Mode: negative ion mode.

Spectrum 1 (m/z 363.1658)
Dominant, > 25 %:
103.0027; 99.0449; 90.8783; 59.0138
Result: Composition C16H27O9-; not identified further. Another ion of the same compound would help confirm this. Estimated probability 0.91. Retention time: 550 s. Collision energy 30.
Peaks: m/z 59.0138 C2H3O2-; m/z 99.0449 C5H7O2-; m/z 103.0027 C3H3O4-

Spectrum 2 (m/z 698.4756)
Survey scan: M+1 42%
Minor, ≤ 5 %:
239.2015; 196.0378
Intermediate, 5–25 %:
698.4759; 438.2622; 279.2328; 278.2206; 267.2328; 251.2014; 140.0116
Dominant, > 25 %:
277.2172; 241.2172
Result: Level 3: PE 15:0_18:3 | C38H70NO8P | [M-H]-. Retention time: 550 s. Collision energy 30.
Peaks: m/z 140.0116 C2H7NO4P-; m/z 241.2172 C15H29O2-; m/z 251.2014 C16H27O2-; m/z 267.2328 C17H31O2-; m/z 277.2172 C18H29O2-; m/z 279.2328 C18H31O2-; m/z 438.2622 C20H41NO7P-; m/z 698.4759 precursor

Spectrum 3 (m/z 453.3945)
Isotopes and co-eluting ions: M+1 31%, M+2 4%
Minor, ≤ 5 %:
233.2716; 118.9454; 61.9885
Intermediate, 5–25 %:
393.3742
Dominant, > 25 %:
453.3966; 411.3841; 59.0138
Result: Composition C28H53O4-; not identified further. Estimated probability 1.00. Retention time: 552 s. Collision energy 30.
Peaks: m/z 59.0138 C2H3O2-; m/z 393.3742 C26H49O2- (loss of C2H4O2); m/z 411.3841 C26H51O3- (loss of C2H2O); m/z 453.3966 precursor

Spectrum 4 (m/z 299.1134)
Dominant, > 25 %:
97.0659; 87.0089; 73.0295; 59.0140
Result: Composition C14H19O7-; not identified further. Estimated probability 0.92. Retention time: 561 s. Collision energy 30.
Peaks: m/z 59.0140 C2H3O2-; m/z 73.0295 C3H5O2-; m/z 87.0089 C3H3O3-; m/z 97.0659 C6H9O-

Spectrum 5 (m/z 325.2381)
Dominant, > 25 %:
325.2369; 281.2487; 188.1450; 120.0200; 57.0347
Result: Composition C19H33O4-; not identified further. Estimated probability 0.93. Retention time: 566 s. Collision energy 30.
Peaks: m/z 57.0347 C3H5O-; m/z 281.2487 C18H33O2- (loss of CO2); m/z 325.2369 precursor

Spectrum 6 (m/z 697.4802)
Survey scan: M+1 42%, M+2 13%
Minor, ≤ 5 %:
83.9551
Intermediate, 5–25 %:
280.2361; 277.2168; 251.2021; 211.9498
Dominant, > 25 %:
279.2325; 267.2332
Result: Likely formula C39H71O8P ([M-H]-, ion C39H70O8P-). Estimated probability 0.99. Retention time: 569 s. Collision energy 30.
Peaks: m/z 251.2021 C16H27O2-; m/z 267.2332 C17H31O2-; m/z 277.2168 C18H29O2-; m/z 279.2325 C18H31O2-
Structure candidates for C39H71O8P [M-H]-, most likely first: CCCCCC=CCC=CCCCCCCCC(=O)OC(COC(=O)CCCCCCCC=CCCCCCCC)COP(=O)(O)OC 44%; CCC=CCC=CCC=CCCCCCCCCCC(=O)OC(COC(=O)CCCCCCCCCCCCCC)COP(=O)(O)OC 7%; CCCCC=CCC=CCCCCCCCC(=O)OC(COC(=O)CCCCCCCC=CCCCCCCCC)COP(=O)(O)OC 4%; none of these 45%

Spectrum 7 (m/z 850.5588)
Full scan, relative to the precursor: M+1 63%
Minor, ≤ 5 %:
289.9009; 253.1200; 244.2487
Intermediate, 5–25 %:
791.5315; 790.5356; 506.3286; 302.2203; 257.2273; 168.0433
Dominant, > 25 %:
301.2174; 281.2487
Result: Fragments are those of a phosphatidylcholine. Mass fits PC 18:1_20:5, C46H80NO8P, as [M+HCOO]-. Retention time: 572 s. Collision energy 30.
Peaks: m/z 168.0433 C4H11NO4P-; m/z 253.1200 C10H22O5P-; m/z 257.2273 C19H29-; m/z 281.2487 C18H33O2-; m/z 301.2174 C20H29O2-

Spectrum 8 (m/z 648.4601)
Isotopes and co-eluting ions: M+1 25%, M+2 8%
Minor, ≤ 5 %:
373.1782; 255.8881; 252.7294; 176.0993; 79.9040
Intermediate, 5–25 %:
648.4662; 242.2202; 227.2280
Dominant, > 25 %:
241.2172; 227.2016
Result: Likely formula C34H68NO8P ([M-H]-, ion C34H67NO8P-). Estimated probability 0.99. Retention time: 572 s. Collision energy 30.
Peaks: m/z 227.2016 C14H27O2-; m/z 241.2172 C15H29O2-; m/z 648.4662 precursor

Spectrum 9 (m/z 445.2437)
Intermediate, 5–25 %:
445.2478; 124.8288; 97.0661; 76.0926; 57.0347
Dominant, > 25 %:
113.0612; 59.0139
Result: Composition C22H37O9-; not identified further. Estimated probability 0.91. Retention time: 582 s. Collision energy 30.
Peaks: m/z 57.0347 C3H5O-; m/z 59.0139 C2H3O2-; m/z 97.0661 C6H9O-; m/z 113.0612 C6H9O2-; m/z 445.2478 precursor

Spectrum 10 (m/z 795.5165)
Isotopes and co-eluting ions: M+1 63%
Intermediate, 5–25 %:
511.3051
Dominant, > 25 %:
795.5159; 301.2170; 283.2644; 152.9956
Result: Best ion formula, uncertain: C44H76O10P-. Retention time: 586 s. Collision energy 30.
Peaks: m/z 152.9956 C3H6O5P-; m/z 283.2644 C18H35O2-; m/z 301.2170 C20H29O2-; m/z 511.3051 C24H48O9P-; m/z 795.5159 precursor

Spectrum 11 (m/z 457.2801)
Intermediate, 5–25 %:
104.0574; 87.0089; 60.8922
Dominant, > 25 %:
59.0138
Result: Composition C24H41O8-; not identified further. May be an in-source fragment. Estimated probability 0.91. Retention time: 586 s. Collision energy 30.
Peaks: m/z 59.0138 C2H3O2-; m/z 87.0089 C3H3O3-

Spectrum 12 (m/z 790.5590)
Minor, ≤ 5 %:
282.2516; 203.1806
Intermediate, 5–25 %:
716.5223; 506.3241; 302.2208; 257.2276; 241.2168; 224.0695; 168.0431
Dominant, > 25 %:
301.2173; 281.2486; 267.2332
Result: Composition C42H81NO10P-; not identified further. Class: Glycerophospholipids. Estimated probability 0.98. Retention time: 595 s. Collision energy 30.
Peaks: m/z 168.0431 C4H11NO4P-; m/z 203.1806 C15H23-; m/z 224.0695 C7H15NO5P-; m/z 241.2168 C15H29O2-; m/z 257.2276 C19H29-; m/z 267.2332 C17H31O2-; m/z 281.2486 C18H33O2-; m/z 301.2173 C20H29O2-; m/z 506.3241 C25H49NO7P-; m/z 716.5223 C39H75NO8P- (loss of C3H6O2)

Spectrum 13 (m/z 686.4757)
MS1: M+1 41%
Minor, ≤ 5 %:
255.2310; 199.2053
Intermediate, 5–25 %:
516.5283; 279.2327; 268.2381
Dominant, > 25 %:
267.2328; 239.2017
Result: Likely formula C37H70NO8P ([M-H]-, ion C37H69NO8P-). Estimated probability 0.99. Retention time: 597 s. Collision energy 30.
Peaks: m/z 239.2017 C15H27O2-; m/z 267.2328 C17H31O2-; m/z 279.2327 C18H31O2-

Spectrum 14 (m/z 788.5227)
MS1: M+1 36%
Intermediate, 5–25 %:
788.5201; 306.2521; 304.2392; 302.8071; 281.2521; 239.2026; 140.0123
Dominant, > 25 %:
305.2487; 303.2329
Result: phosphatidylethanolamine; PE 20:3_20:4; C45H76NO8P; [M-H]-. Retention time: 599 s. Collision energy 30.
Peaks: m/z 140.0123 C2H7NO4P-; m/z 303.2329 C20H31O2-; m/z 305.2487 C20H33O2-; m/z 788.5201 precursor

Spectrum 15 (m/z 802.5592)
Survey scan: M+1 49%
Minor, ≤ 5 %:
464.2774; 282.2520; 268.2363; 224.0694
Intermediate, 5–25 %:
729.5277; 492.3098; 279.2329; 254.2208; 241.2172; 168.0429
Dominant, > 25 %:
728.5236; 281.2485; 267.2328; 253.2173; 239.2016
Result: Level 3: PC 33:2 | C41H78NO8P | [M+CH3COO]-. Retention time: 604 s. Collision energy 30.
Peaks: m/z 168.0429 C4H11NO4P-; m/z 239.2016 C15H27O2-; m/z 241.2172 C15H29O2-; m/z 253.2173 C16H29O2-; m/z 267.2328 C17H31O2-; m/z 279.2329 C18H31O2-; m/z 281.2485 C18H33O2-; m/z 492.3098 C24H47NO7P-; m/z 728.5236 C40H75NO8P- (loss of C3H6O2)

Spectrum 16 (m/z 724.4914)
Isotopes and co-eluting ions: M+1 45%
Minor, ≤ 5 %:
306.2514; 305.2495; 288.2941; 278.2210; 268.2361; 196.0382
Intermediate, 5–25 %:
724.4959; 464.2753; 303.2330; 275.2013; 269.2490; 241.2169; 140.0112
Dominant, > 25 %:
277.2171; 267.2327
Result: Head-group and chain ions give phosphatidylethanolamine: PE 17:1_18:3, C40H72NO8P, [M-H]-. Retention time: 604 s. Collision energy 30.
Peaks: m/z 140.0112 C2H7NO4P-; m/z 241.2169 C15H29O2-; m/z 267.2327 C17H31O2-; m/z 269.2490 C17H33O2-; m/z 275.2013 C18H27O2-; m/z 277.2171 C18H29O2-; m/z 303.2330 C20H31O2-; m/z 724.4959 precursor

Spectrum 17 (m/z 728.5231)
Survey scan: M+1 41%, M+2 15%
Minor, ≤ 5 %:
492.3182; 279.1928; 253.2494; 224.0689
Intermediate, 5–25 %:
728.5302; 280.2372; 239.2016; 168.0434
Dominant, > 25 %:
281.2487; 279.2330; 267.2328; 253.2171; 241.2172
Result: Likely formula C40H76NO8P ([M-H]-, ion C40H75NO8P-). Estimated probability 1.00. Retention time: 606 s. Collision energy 30.
Peaks: m/z 168.0434 C4H11NO4P-; m/z 239.2016 C15H27O2-; m/z 241.2172 C15H29O2-; m/z 253.2171 C16H29O2-; m/z 267.2328 C17H31O2-; m/z 279.2330 C18H31O2-; m/z 281.2487 C18H33O2-; m/z 728.5302 precursor

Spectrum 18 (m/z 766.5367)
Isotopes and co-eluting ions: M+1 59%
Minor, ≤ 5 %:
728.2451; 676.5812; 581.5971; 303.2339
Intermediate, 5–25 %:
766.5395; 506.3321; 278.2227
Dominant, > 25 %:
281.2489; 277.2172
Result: Likely formula C43H78NO8P ([M-H]-, ion C43H77NO8P-). Estimated probability 0.99. Retention time: 630 s. Collision energy 30.
Peaks: m/z 277.2172 C18H29O2-; m/z 281.2489 C18H33O2-; m/z 766.5395 precursor
Structure candidates for C43H78NO8P [M-H]-, most likely first: CCC=CCC=CCC=CCCCCCCCC(=O)OCC(COP(=O)(O)OCCN(C)C)OC(=O)CCCCCCCCCC=CCCCCCC 18%; none of these 82%

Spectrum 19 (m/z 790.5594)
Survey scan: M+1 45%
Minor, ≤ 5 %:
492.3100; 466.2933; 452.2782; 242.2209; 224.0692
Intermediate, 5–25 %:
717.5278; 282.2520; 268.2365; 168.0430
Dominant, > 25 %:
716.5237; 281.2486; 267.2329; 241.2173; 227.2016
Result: Lipid: PC 32:1 (C40H78NO8P, [M+CH3COO]-). Retention time: 634 s. Collision energy 30.
Peaks: m/z 168.0430 C4H11NO4P-; m/z 224.0692 C7H15NO5P-; m/z 227.2016 C14H27O2-; m/z 241.2173 C15H29O2-; m/z 267.2329 C17H31O2-; m/z 281.2486 C18H33O2-; m/z 466.2933 C22H45NO7P-; m/z 716.5237 C39H75NO8P- (loss of C3H6O2)

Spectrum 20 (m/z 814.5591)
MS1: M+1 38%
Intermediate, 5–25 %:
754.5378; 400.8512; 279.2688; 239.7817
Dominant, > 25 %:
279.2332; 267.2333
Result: phosphatidylcholine; PC 17:1_18:2; C43H80NO8P; [M+HCOO]-. Retention time: 636 s. Collision energy 30.
Peaks: m/z 267.2333 C17H31O2-; m/z 279.2332 C18H31O2-; m/z 279.2688 C19H35O-; m/z 754.5378 C42H77NO8P- (loss of C2H4O2)

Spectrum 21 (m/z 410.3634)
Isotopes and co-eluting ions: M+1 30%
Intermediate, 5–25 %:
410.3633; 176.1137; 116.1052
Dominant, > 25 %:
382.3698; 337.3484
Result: Composition C25H48NO3-; not identified further. Estimated probability 0.96. Retention time: 638 s. Collision energy 30.
Peaks: m/z 337.3484 C23H45O- (loss of C2H3NO2); m/z 382.3698 C24H48NO2- (loss of CO); m/z 410.3633 precursor

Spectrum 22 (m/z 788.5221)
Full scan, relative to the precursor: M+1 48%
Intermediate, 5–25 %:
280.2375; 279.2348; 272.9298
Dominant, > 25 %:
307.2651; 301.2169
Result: Likely formula C45H76NO8P ([M-H]-, ion C45H75NO8P-). Estimated probability 0.94. Retention time: 641 s. Collision energy 30.
Peaks: m/z 301.2169 C20H29O2-; m/z 307.2651 C20H35O2-

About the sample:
Instrument: Thermo Orbitrap ID-X Tribrid
Preparation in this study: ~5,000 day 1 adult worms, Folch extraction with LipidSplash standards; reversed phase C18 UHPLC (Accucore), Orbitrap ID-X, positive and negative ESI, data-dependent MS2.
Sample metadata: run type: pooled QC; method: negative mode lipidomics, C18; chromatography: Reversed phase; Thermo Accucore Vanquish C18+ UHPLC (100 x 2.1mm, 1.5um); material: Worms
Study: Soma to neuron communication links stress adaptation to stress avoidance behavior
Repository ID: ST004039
